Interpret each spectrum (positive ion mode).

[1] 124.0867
large (50-100%): 42.0346 [C2H4N+ (C4H6N2 lost)], 124.0871 [C6H10N3+ (precursor)], 83.0606 [C4H7N2+ (C2H3N lost)] | medium (10-50%): 107.0600 [C6H7N2+ (NH3 lost)], 66.0335 [C4H4N+ (C2H6N2 lost)] | small (0-10%): 80.0561, 53.0386 [C4H5+ (C2H5N3 lost)]
Assignment: Ion formula C6H10N3+; adduct and structure open. Eluted at 6436 s.

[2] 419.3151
large (50-100%): 71.0858 [C5H11+], 149.0227 [C8H5O3+], 57.0703 [C4H9+] | medium (10-50%): 85.1009 [C6H13+], 43.0552 [C3H7+], 45.0442 | small (0-10%): 193.1614, 58.0750, 100.1140, 123.0785, 221.1733, 296.1624, 291.0636, 154.0435, 159.1181, 72.0894, 203.0662, 312.2548
Assignment: C26H42O4, seen as [M+H]+. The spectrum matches Bis(3,5,5-trimethylhexyl) phthalate, CC(CCOC(=O)c1ccccc1C(=O)OCCC(C)CC(C)(C)C)CC(C)(C)C (MSI level 2). Isomers are not excluded. Eluted at 6437 s.

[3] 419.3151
large (50-100%): 71.0859 [C5H11+], 57.0700 [C4H9+], 149.0236 [C8H5O3+], 85.1016 [C6H13+] | medium (10-50%): 43.0550 [C3H7+], 95.0848 | small (0-10%): 43.0183, 292.1831, 271.1150, 419.3177 [C26H43O4+ (precursor)], 167.0352, 197.0784, 65.0368, 189.0485, 86.8848, 402.3158, 361.1783, 127.1502, 210.1808, 412.0583
Assignment: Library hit: Bis(3,5,5-trimethylhexyl) phthalate; C26H42O4; [M+H]+; CC(CCOC(=O)c1ccccc1C(=O)OCCC(C)CC(C)(C)C)CC(C)(C)C. The spectrum does not separate it from Diisononyl phthalate (CC(C)CCCCCCOC(=O)c1ccccc1C(=O)OCCCCCCC(C)C). Eluted at 6438 s.

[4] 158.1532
large (50-100%): 57.0695 [C4H9+ (C5H11NO lost)] | medium (10-50%): 102.0913 [C5H12NO+ (C4H8 lost)], 46.0295 [CH4NO+ (C8H16 lost)], 97.1001 [C7H13+ (C2H7NO lost)], 41.0386 [C3H5+ (C6H15NO lost)], 45.0341 [C2H5O+ (C7H15N lost)], 98.9642, 143.0704 | small (0-10%): 85.0642 [C5H9O+ (C4H11N lost)]
Assignment: Likely formula C9H19NO ([M+H]+, ion C9H20NO+). Likely class: Carboxylic acids and derivatives. Eluted at 6441 s.

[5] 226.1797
large (50-100%): 57.0694 [C4H9+ (C9H15NO2 lost)], 93.0703 [C7H9+ (C6H15NO2 lost)], 67.0544 [C5H7+ (C8H17NO2 lost)], 81.0705 [C6H9+ (C7H15NO2 lost)], 55.0548 [C4H7+ (C9H17NO2 lost)], 69.0705 [C5H9+ (C8H15NO2 lost)] | medium (10-50%): 173.1308, 83.0851 [C6H11+ (C7H13NO2 lost)], 107.0838, 70.0659 [C4H8N+ (C9H16O2 lost)], 79.0539 [C6H7+ (C7H17NO2 lost)], 86.0576, 97.1020 [C7H13+ (C6H11NO2 lost)], 95.0842, 135.1167 [C10H15+ (C3H9NO2 lost)], 163.1455, 71.0848 [C5H11+ (C8H13NO2 lost)], 162.0983, 131.0849 [C10H11+ (C3H13NO2 lost)], 111.1163 [C8H15+ (C5H9NO2 lost)], 156.1696, 43.0178 [C2H3O+ (C11H21NO lost)], 72.0794, 91.0570, 111.0818, 110.0952 [C7H12N+ (C6H12O2 lost)], 57.0354, 210.1831, 135.0763, 181.1666 | small (0-10%): 46.0293 [CH4NO+ (C12H20O lost)], 125.0924, 122.1040, 43.0547 [C3H7+ (C10H17NO2 lost)], 120.0255, 97.0621
Assignment: Ion formula C13H24NO2+; adduct and structure open. Eluted at 6444 s.

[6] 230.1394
large (50-100%): 230.1386 [C12H16N5+ (precursor)] | medium (10-50%): 124.0864 [C6H10N3+ (C6H6N2 lost)], 107.0596 [C6H7N2+ (C6H9N3 lost)], 42.0345 [C2H4N+ (C10H12N4 lost)], 148.0869 [C8H10N3+ (C4H6N2 lost)] | small (0-10%): 82.0647 [C5H8N+ (C7H8N4 lost)], 44.0504 [C2H6N+ (C10H10N4 lost)], 66.0334 [C4H4N+ (C8H12N4 lost)], 59.0597 [C2H7N2+ (C10H9N3 lost)], 71.0837, 62.0603, 152.0427, 43.0542 [C3H7+ (C9H9N5 lost)], 83.0870, 109.0471, 123.0881, 189.1110, 107.0972, 194.1510, 212.2432, 44.9384
Assignment: Ion formula C12H16N5+; adduct and structure open. Likely class: Diazines. Eluted at 6445 s.

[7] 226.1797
large (50-100%): 95.0857 [C7H11+ (C6H13NO2 lost)], 81.0703 [C6H9+ (C7H15NO2 lost)], 107.0842, 55.0549 [C4H7+ (C9H17NO2 lost)] | medium (10-50%): 97.1010 [C7H13+ (C6H11NO2 lost)], 57.0697 [C4H9+ (C9H15NO2 lost)], 79.0548 [C6H7+ (C7H17NO2 lost)], 149.1325 [C11H17+ (C2H7NO2 lost)], 145.1020 [C11H13+ (C2H11NO2 lost)], 114.0912 [C6H12NO+ (C7H12O lost)], 43.0556, 67.0539 [C5H7+ (C8H17NO2 lost)], 57.0352, 191.1416, 97.0634, 128.1433 [C8H18N+ (C5H6O2 lost)], 83.0855 [C6H11+ (C7H13NO2 lost)], 125.0950 [C8H13O+ (C5H11NO lost)], 117.0684, 93.0679, 69.0695 [C5H9+ (C8H15NO2 lost)], 100.0761 [C5H10NO+ (C8H14O lost)], 111.0781, 147.1152 | small (0-10%): 124.1117 [C8H14N+ (C5H10O2 lost)], 44.0495 [C2H6N+ (C11H18O2 lost)], 163.1455, 83.0473, 138.1272 [C9H16N+ (C4H8O2 lost)], 105.0664, 111.1148, 108.0498, 121.0991, 100.1114 [C6H14N+ (C7H10O2 lost)], 181.0825, 96.0856
Assignment: Ion formula C13H24NO2+; adduct and structure open. Eluted at 6446 s.

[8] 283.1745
large (50-100%): 45.0344 [C2H5O+], 89.0601 [C4H9O2+ (C8H18O5 lost)] | medium (10-50%): 133.0847 [C6H13O3+ (C6H14O4 lost)] | small (0-10%): 90.0631, 151.1462, 97.0654 [C6H9O+ (C6H18O6 lost)], 91.0545 [C7H7+ (C5H20O7 lost)], 179.0968, 96.0885, 136.0850
Assignment: [M+H]+ of C12H26O7: Hexaethylene glycol, OCCOCCOCCOCCOCCOCCO, or an isomer much like it. Likely class: Organooxygen compounds. Eluted at 6447 s.
Possible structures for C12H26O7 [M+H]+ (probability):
- Hexaethylene glycol, OCCOCCOCCOCCOCCOCCO 47%
- other 53%

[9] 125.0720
large (50-100%): 42.0344 [C2H4N+ (C4H5NO lost)], 84.0445 [C4H6NO+ (C2H3N lost)] | medium (10-50%): 125.0713 [C6H9N2O+ (precursor)], 66.0384, 43.0562, 43.0183 [C2H3O+ (C4H6N2 lost)], 107.0624 | small (0-10%): 56.0491 [C3H6N+ (C3H3NO lost)], 69.0675, 57.0345 [C3H5O+ (C3H4N2 lost)], 65.0372, 67.0292, 70.0637, 83.0467
Assignment: Ion formula C6H9N2O+; adduct and structure open. Eluted at 6450 s.

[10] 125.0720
large (50-100%): 84.0444 [C4H6NO+ (C2H3N lost)], 42.0344 [C2H4N+ (C4H5NO lost)] | medium (10-50%): 41.0391 [C3H5+ (C3H4N2O lost)], 125.0710 [C6H9N2O+ (precursor)], 71.0294 | small (0-10%): 69.0456 [C3H5N2+ (C3H4O lost)], 58.0646 [C3H8N+ (C3HNO lost)], 108.0607, 43.0182 [C2H3O+ (C4H6N2 lost)], 55.0539 [C4H7+ (C2H2N2O lost)], 66.0308, 68.0152
Assignment: Ion formula C6H9N2O+; adduct and structure open. Eluted at 6451 s.

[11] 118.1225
large (50-100%): 44.0499 [C2H6N+ (C4H10O lost)], 72.0810 [C4H10N+ (C2H6O lost)], 59.0731 | medium (10-50%): 45.0342 [C2H5O+ (C4H11N lost)], 74.0969 [C4H12N+ (C2H4O lost)], 58.0650 [C3H8N+ (C3H8O lost)], 118.1236 [C6H16NO+ (precursor)], 100.1120 [C6H14N+ (H2O lost)], 46.0656 [C2H8N+ (C4H8O lost)] | small (0-10%): 70.0661 [C4H8N+ (C2H8O lost)], 55.0549, 90.0912, 62.9287, 116.0556
Assignment: [M+H]+, C6H15NO, C(C)N(CC)CCO, N,N-Diethylethanolamine [level 2]. Eluted at 6452 s.

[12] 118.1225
large (50-100%): 72.0812 [C4H10N+ (C2H6O lost)], 45.0343 [C2H5O+ (C4H11N lost)], 44.0503 [C2H6N+ (C4H10O lost)], 100.1120 [C6H14N+ (H2O lost)] | medium (10-50%): 74.0968 [C4H12N+ (C2H4O lost)], 58.0656 [C3H8N+ (C3H8O lost)], 59.0732, 118.1217 [C6H16NO+ (precursor)] | small (0-10%): 46.0680, 90.0926, 88.0746, 70.0662 [C4H8N+ (C2H8O lost)], 42.0338, 100.0757, 86.0960
Assignment: N,N-Diethylethanolamine, C6H15NO, [M+H]+, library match (level 2). SMILES OCCN(CC)CC. Compound class: Organic nitrogen compounds / Organonitrogen compounds. Eluted at 6454 s.

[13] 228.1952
large (50-100%): 95.0854 [C7H11+ (C6H15NO2 lost)], 81.0698 [C6H9+ (C7H17NO2 lost)] | medium (10-50%): 109.1009 [C8H13+ (C5H13NO2 lost)], 67.0542 [C5H7+ (C8H19NO2 lost)], 69.0707 [C5H9+ (C8H17NO2 lost)], 55.0544 [C4H7+ (C9H19NO2 lost)], 133.1011 [C10H13+ (C3H13NO2 lost)], 97.0992, 43.0551 [C3H7+ (C10H19NO2 lost)], 175.1479 [C13H19+ (2 H2O + NH3 lost)], 111.0806 [C7H11O+ (C6H15NO lost)], 83.0848 [C6H11+ (C7H15NO2 lost)], 147.1160 [C11H15+ (C2H11NO2 lost)] | small (0-10%): 141.0856, 111.1198, 91.0535 [C7H7+ (C6H19NO2 lost)], 57.0687 [C4H9+ (C9H17NO2 lost)], 107.0870, 71.0831, 120.0870, 59.0500 [C3H7O+ (C10H19NO lost)], 150.1300, 70.0726, 126.0933, 170.0999, 182.1521, 60.0420, 122.0991, 213.0457, 94.9717
Assignment: Ion formula C13H26NO2+; adduct and structure open. Eluted at 6455 s.

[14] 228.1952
large (50-100%): 81.0703 [C6H9+ (C7H17NO2 lost)], 95.0851 [C7H11+ (C6H15NO2 lost)], 67.0546 [C5H7+ (C8H19NO2 lost)], 109.1022 [C8H13+ (C5H13NO2 lost)], 55.0542 [C4H7+ (C9H19NO2 lost)] | medium (10-50%): 83.0840, 97.0996, 123.1152, 91.0532 [C7H7+ (C6H19NO2 lost)], 69.0704 [C5H9+ (C8H17NO2 lost)], 93.0681, 119.0831, 177.1254, 41.0386 [C3H5+ (C10H21NO2 lost)], 105.0678, 183.1763, 84.0878 | small (0-10%): 151.1084, 175.1413, 79.0539, 133.1001, 55.0766, 125.0952
Assignment: Ion formula C13H26NO2+; adduct and structure open. Eluted at 6456 s.

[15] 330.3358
large (50-100%): 330.3354 [C20H44NO2+ (precursor)] | medium (10-50%): 44.0503 [C2H6N+] | small (0-10%): 71.0852 [C5H11+], 312.3239 [C20H42NO+ (H2O lost)], 106.0859 [C4H12NO2+], 75.0427, 43.0544 [C3H7+], 88.0736, 278.2235, 111.0452, 57.0686, 131.0704, 313.2277, 149.1331 [C11H17+ (C9H27NO2 lost)], 199.1781, 70.0663 [C4H8N+], 108.8823, 108.0457
Assignment: Ion formula C20H44NO2+; adduct and structure open. Likely class: Organonitrogen compounds. Eluted at 6461 s.
Possible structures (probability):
- eicosanoate, CCCCCCCCCCCCCCCCCCCC(=O)O as [M+NH4]+ 30%
- 2-[hexadecyl(2-hydroxyethyl)amino]ethanol, CCCCCCCCCCCCCCCCN(CCO)CCO as [M+H]+ 7%
- other 63%

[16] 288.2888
large (50-100%): 288.2886 [C17H38NO2+ (precursor)] | medium (10-50%): 106.0863 [C4H12NO2+ (C13H26 lost)], 57.0709 [C4H9+], 71.0846 [C5H11+], 246.1346, 42.0347 [C2H4N+], 44.0489 [C2H6N+] | small (0-10%): 87.0423, 116.0708, 88.0765 [C4H10NO+], 73.0282 [C3H5O2+], 100.0732, 85.0959, 270.1856, 271.2750, 45.0455, 43.0539 [C3H7+], 119.0868, 117.0731, 246.2067
Assignment: Ion formula C17H38NO2+; adduct and structure open. Eluted at 6464 s.
Possible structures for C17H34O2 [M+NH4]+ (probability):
- Methyl hexadecanoate, CCCCCCCCCCCCCCCC(=O)OC 30%
- FA 17:0, CCCCCCCCCCCCCCCCC(=O)O 16%
- other 54%

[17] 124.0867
large (50-100%): 124.0867 [C6H10N3+ (precursor)], 42.0343 [C2H4N+ (C4H6N2 lost)] | medium (10-50%): 83.0610 [C4H7N2+ (C2H3N lost)], 66.0343 [C4H4N+ (C2H6N2 lost)] | small (0-10%): 107.0598 [C6H7N2+ (NH3 lost)], 77.0390, 43.0546 [C3H7+ (C3H3N3 lost)], 108.0555 [C5H6N3+ (CH4 lost)], 54.0416, 44.0224
Assignment: Ion formula C6H10N3+; adduct and structure open. Eluted at 6467 s.

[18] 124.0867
large (50-100%): 124.0867 [C6H10N3+ (precursor)], 42.0346 [C2H4N+ (C4H6N2 lost)] | medium (10-50%): 83.0613 [C4H7N2+ (C2H3N lost)], 107.0601 [C6H7N2+ (NH3 lost)] | small (0-10%): 55.0549 [C4H7+ (C2H3N3 lost)], 57.0689
Assignment: Ion formula C6H10N3+; adduct and structure open. Eluted at 6469 s.

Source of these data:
Organism or sample type: Homo sapiens
Instrument: 6545 Q-TOF LC/MS
Dose: 20 uL injection
Study: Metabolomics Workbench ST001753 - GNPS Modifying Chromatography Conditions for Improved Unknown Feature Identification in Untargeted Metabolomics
